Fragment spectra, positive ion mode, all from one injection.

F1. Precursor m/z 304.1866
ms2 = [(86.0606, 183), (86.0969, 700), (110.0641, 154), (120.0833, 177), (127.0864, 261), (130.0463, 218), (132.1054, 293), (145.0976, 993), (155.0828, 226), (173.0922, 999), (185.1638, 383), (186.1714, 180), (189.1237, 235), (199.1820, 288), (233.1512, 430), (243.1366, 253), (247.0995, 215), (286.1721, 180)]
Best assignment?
Ion C13H26N3O5+, likely [M+H]+ of C13H25N3O5; structure open. (p = 0.94). Observed at 1.0 min.
Peak assignments: 86.0606: C4H8NO+; 86.0969: C5H12N+; 127.0864: C6H11N2O+; 145.0976: C6H13N2O2+; 173.0922: C7H13N2O3+; 185.1638: C10H21N2O+; 189.1237: C8H17N2O3+; 233.1512: C13H19N3O+•

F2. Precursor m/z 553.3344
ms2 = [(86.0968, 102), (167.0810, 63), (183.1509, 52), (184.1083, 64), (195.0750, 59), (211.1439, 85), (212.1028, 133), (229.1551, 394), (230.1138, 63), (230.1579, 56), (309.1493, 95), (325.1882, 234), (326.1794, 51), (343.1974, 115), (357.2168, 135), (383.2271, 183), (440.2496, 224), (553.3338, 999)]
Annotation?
Ion C26H45N6O7+, likely [M+H]+ of C26H44N6O7; structure open. (p = 0.95). Observed at 2.5 min.
Peak assignments: 86.0968: C5H12N+; 167.0810: C8H11N2O2+; 184.1083: C8H14N3O2+; 195.0750: C9H11N2O3+; 211.1439: C11H19N2O2+; 212.1028: C9H14N3O3+; 229.1551: C11H21N2O3+; 230.1138: C9H16N3O4+; 309.1493: C9H21N6O6+; 326.1794: C14H24N5O4+; 343.1974: C15H27N4O5+; 357.2168: C21H29N2O3+; 383.2271: C18H31N4O5+; 440.2496: C20H34N5O6+; 553.3338: C26H45N6O7+ (precursor)

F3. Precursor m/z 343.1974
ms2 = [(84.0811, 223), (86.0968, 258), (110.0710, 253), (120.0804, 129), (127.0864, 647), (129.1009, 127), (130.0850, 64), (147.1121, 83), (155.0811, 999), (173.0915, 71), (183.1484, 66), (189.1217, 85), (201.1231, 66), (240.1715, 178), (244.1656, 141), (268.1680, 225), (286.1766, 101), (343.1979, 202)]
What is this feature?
Ion C15H27N4O5+, likely [M+H]+ of C15H26N4O5; structure open. Class: Polypeptides. (p = 0.92). Observed at 0.8 min.
Chance of each structure for C15H26N4O5 [M+H]+: CC(C)CC(NC(=O)C1CCCN1C(=O)CN)C(=O)NCC(=O)O (in silico): 11%; none of these: 89%
Peak assignments: 84.0811: C5H10N+; 86.0968: C5H12N+; 110.0710: C5H8N3+; 120.0804: C8H10N+; 127.0864: C6H11N2O+; 130.0850: C6H12NO2+; 147.1121: C6H15N2O2+; 155.0811: C7H11N2O2+; 173.0915: C7H13N2O3+; 183.1484: C10H19N2O+; 189.1217: C8H17N2O3+; 201.1231: C9H17N2O3+; 244.1656: C11H22N3O3+ (loss of C4H5NO2); 343.1979: C15H27N4O5+ (precursor)

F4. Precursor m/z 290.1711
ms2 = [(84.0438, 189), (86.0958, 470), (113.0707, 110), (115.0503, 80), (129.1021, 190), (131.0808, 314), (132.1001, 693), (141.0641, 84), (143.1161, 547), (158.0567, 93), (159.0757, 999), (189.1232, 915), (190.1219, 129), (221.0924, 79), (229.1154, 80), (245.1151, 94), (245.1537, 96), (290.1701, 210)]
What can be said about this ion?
Ion C12H24N3O5+, likely [M+H]+ of C12H23N3O5; structure open. (p = 0.95). Observed at 0.9 min.
Peak assignments: 84.0438: C4H6NO+; 86.0958: C5H12N+; 113.0707: C5H9N2O+; 115.0503: C4H7N2O2+; 131.0808: C5H11N2O2+; 159.0757: C6H11N2O3+; 189.1232: C8H17N2O3+; 290.1701: C12H24N3O5+ (precursor)

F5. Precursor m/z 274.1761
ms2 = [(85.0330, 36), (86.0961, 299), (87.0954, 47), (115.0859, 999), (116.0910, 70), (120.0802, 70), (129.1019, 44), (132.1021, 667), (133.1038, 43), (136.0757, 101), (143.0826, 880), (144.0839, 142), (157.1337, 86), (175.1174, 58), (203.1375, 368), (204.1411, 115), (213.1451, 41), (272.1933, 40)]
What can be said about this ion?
Ion C12H24N3O4+, likely [M+H]+ of C12H23N3O4; structure open. (p = 0.96). Observed at 0.9 min.
Chance of each structure for C12H23N3O4 [M+H]+: Ala-Ala-Leu, CC(C)CC(NC(=O)C(C)NC(=O)C(C)N)C(=O)O: 19%; Ala-Ala-Ile, CCC(C)C(NC(=O)C(C)NC(=O)C(C)N)C(=O)O: 14%; none of these: 67%
Peak assignments: 86.0961: C5H12N+; 115.0859: C5H11N2O+; 120.0802: C8H10N+; 132.1021: C6H14NO2+; 136.0757: C8H10NO+; 157.1337: C8H17N2O+; 203.1375: C9H19N2O3+ (loss of C3H5NO)

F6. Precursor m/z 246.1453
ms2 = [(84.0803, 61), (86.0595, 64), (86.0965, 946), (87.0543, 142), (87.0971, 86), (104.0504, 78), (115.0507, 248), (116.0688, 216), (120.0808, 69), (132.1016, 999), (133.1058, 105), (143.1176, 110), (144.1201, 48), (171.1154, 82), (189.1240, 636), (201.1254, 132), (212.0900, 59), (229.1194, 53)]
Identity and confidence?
Ion C10H20N3O4+, likely [M+H]+ of C10H19N3O4; structure open. Class: Carboxylic acids and derivatives. (p = 0.95). Observed at 0.7 min.
Chance of each structure for C10H19N3O4 [M+H]+: Gly-Gly-Leu, CC(C)CC(NC(=O)CNC(=O)CN)C(=O)O: 33%; none of these: 67%
Peak assignments: 84.0803: C5H10N+; 86.0595: C4H8NO+; 86.0965: C5H12N+; 87.0543: C3H7N2O+; 104.0504: C7H6N+; 115.0507: C4H7N2O2+; 120.0808: C8H10N+; 132.1016: C6H14NO2+; 143.1176: C7H15N2O+; 189.1240: C8H17N2O3+ (loss of C2H3NO); 229.1194: C10H17N2O4+ (loss of NH3)

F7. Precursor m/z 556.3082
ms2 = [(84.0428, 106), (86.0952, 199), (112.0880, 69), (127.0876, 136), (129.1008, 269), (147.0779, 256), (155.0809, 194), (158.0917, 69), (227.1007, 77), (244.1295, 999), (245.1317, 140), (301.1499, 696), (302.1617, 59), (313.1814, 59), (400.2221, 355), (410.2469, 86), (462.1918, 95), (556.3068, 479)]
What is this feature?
Ion C24H42N7O8+, likely [M+H]+ of C24H41N7O8; structure open. (p = 0.92). Observed at 1.4 min.
Peak assignments: 86.0952: C5H12N+; 147.0779: C8H9N3+•; 155.0809: C7H11N2O2+; 158.0917: C6H12N3O2+; 301.1499: C12H21N4O5+; 313.1814: C9H25N6O6+; 400.2221: C22H30N3O4+; 556.3068: C24H42N7O8+ (precursor)

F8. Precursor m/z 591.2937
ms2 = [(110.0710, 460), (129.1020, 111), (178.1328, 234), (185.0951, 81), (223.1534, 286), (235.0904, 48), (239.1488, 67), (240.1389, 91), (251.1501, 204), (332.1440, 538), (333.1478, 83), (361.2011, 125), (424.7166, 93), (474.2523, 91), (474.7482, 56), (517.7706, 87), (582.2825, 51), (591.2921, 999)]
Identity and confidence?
No annotation. Observed at 1.4 min.

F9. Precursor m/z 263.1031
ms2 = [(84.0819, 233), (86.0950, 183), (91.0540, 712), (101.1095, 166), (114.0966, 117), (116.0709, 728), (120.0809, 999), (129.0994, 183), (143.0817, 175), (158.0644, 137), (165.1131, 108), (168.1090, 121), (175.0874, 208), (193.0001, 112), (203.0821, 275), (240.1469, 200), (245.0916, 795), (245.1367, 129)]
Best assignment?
Ion C13H15N2O4+, likely [M+H]+ of C13H14N2O4; structure open. (p = 0.83). Observed at 1.9 min.
Chance of each structure for C13H14N2O4 [M+H]+: O=C(O)CC1NC(=O)C(Cc2ccccc2)NC1=O: 15%; Neothramycin A, COc1cc2c(cc1O)N=CC1CCC(O)N1C2=O: 4%; none of these: 81%
Peak assignments: 91.0540: C7H7+; 116.0709: C5H10NO2+; 120.0809: C8H10N+; 143.0817: C6H11N2O2+; 165.1131: C10H15NO+•; 175.0874: C10H11N2O+ (loss of C3H4O3); 203.0821: C11H11N2O2+ (loss of C2H4O2); 245.0916: C13H13N2O3+ (loss of H2O)

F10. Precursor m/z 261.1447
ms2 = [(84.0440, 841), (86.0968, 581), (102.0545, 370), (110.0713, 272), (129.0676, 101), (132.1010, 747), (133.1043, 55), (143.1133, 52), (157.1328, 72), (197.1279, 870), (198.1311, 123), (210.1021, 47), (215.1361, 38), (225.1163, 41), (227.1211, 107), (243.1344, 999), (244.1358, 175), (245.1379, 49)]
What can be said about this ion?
Ion C11H21N2O5+, likely [M+H]+ of C11H20N2O5; structure open. (p = 0.95). Observed at 0.6 min.
Chance of each structure for C11H20N2O5 [M+H]+: glutamylisoleucine, CCC(C)C(NC(=O)C(N)CCC(=O)O)C(=O)O: 43%; Glu-Leu, CC(C)CC(NC(=O)C(N)CCC(=O)O)C(=O)O: 3%; gamma-Glu-Ile, CCC(C)C(NC(=O)CCC(N)C(=O)O)C(=O)O: 3%; none of these: 51%
Peak assignments: 84.0440: C4H6NO+; 86.0968: C5H12N+; 102.0545: C4H8NO2+; 132.1010: C6H14NO2+; 157.1328: C8H17N2O+; 197.1279: C10H17N2O2+ (loss of CH2O2 + H2O); 243.1344: C11H19N2O4+ (loss of H2O)

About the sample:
Species named by the depositors: Homo sapiens
MS platform: maXis
Preparation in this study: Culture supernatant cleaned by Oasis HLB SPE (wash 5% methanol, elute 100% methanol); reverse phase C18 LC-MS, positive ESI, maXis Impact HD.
Material: culture supernatant
Strain: Aggregatibacter aphrophilus F0387
Setting: aerobic
Method: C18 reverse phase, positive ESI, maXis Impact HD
Extract: SPE, 100% methanol elution
Medium: brain heart infusion broth
Project: HMP cultures full set
Tags: bacteria, cultures, gut
Repository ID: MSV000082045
